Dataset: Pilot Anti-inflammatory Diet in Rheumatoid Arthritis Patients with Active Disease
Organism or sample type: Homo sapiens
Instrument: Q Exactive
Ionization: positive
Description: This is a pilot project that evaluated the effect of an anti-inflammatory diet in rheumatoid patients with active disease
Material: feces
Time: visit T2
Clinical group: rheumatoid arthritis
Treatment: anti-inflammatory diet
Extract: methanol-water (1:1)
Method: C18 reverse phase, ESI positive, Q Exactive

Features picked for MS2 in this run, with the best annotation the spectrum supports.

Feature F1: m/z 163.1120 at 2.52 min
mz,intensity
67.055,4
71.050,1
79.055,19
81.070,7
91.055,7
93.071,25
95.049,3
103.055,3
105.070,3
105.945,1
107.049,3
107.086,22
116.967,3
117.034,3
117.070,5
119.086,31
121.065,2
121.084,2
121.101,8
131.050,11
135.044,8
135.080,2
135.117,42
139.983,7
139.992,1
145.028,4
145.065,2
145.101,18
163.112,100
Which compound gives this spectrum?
Composition C11H15O+; not identified further. Confidence 1.00.
Annotated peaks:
- 163.112: C11H15O+ precursor
- 145.101: C11H13+
- 135.117: C10H15+
- 135.080: C9H11O+
- 121.101: C9H13+
- 121.065: C8H9O+
- 119.086: C9H11+
- 117.070: C9H9+
- 107.086: C8H11+
- 107.049: C7H7O+
- 105.070: C8H9+
- 103.055: C8H7+
- 95.049: C6H7O+
- 93.071: C7H9+
- 91.055: C7H7+
- 81.070: C6H9+
- 79.055: C6H7+
- 67.055: C5H7+

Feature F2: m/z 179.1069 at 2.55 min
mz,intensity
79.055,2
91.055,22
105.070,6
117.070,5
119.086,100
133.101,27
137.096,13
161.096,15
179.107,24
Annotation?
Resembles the [M+H-H2O]+ spectrum of 3-hydroxy-4,6-nonadienoic acid (CCC=CC=CC(O)CC(=O)O, m/z 153.0910); the precursor differs by +C2H2. That gives C11H15O2+. Most simply C2H2 more (two carbons and a double bond), position undetermined. The scaffold is a hypothesis.
Annotated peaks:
- 179.107: C11H15O2+ precursor
- 161.096: C11H13O+
- 137.096: C9H13O+
- 133.101: C10H13+
- 119.086: C9H11+
- 117.070: C9H9+
- 105.070: C8H9+
- 91.055: C7H7+
- 79.055: C6H7+

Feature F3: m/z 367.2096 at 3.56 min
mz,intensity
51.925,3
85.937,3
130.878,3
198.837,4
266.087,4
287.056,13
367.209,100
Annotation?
Unknown.

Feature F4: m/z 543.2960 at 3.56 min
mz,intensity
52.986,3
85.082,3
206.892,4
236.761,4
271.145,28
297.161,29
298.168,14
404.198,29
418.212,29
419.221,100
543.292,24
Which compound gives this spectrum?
Not annotated.

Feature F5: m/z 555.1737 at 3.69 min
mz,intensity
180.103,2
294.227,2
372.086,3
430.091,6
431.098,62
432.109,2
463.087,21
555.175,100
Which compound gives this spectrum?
Unknown.

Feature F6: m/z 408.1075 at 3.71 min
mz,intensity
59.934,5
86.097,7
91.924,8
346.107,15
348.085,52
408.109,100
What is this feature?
No confident match or formula.

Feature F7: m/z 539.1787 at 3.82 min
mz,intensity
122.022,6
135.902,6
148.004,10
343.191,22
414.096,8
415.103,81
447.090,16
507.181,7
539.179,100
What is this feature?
No annotation.

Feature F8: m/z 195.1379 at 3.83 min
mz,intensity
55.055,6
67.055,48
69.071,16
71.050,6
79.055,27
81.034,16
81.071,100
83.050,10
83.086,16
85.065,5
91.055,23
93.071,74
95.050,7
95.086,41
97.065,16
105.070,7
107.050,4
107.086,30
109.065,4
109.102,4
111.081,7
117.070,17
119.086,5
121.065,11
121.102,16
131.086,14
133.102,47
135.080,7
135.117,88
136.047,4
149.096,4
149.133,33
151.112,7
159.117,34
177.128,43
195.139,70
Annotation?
Composition C12H19O2+; not identified further. Confidence 1.00.
Annotated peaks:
- 195.139: C12H19O2+ precursor
- 177.128: C12H17O+
- 159.117: C12H15+
- 151.112: C10H15O+
- 149.133: C11H17+
- 149.096: C10H13O+
- 135.117: C10H15+
- 135.080: C9H11O+
- 133.102: C10H13+
- 131.086: C10H11+
- 121.102: C9H13+
- 121.065: C8H9O+
- 119.086: C9H11+
- 117.070: C9H9+
- 111.081: C7H11O+
- 109.065: C7H9O+
- 107.086: C8H11+
- 105.070: C8H9+
- 97.065: C6H9O+
- 95.086: C7H11+
- 95.050: C6H7O+
- 93.071: C7H9+
- 91.055: C7H7+
- 85.065: C5H9O+
- 83.086: C6H11+
- 83.050: C5H7O+
- 81.071: C6H9+
- 81.034: C5H5O+
- 79.055: C6H7+
- 71.050: C4H7O+
- 69.071: C5H9+
- 67.055: C5H7+
- 55.055: C4H7+

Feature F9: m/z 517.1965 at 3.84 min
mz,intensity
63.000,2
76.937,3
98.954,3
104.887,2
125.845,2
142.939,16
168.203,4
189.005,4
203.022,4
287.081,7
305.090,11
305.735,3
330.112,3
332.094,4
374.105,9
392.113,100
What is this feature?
Unassigned.
